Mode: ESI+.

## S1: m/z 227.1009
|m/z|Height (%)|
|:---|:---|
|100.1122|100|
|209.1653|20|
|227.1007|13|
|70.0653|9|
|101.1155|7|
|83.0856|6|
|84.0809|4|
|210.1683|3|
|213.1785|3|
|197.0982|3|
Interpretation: Ion C8H16N2NaO4+, likely [M+Na]+ of C8H16N2O4; structure open. Likely class: Carboxylic acids and derivatives. This ion alone may not settle the call. Retention time: 17.7 min. CE 53.
Assigned peaks: 227.1007 = C8H16N2NaO4+ precursor | 100.1122 = C6H14N+ | 83.0856 = C6H11+ | 70.0653 = C4H8N+

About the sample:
Species named by the depositors: Mus musculus
MS platform: Thermo Q Exactive Orbitrap
Sample: material: Feces; chromatography: HILIC; Merck SeQuant ZIC-pHILIC (150 x 2.1mm,5um)
Title: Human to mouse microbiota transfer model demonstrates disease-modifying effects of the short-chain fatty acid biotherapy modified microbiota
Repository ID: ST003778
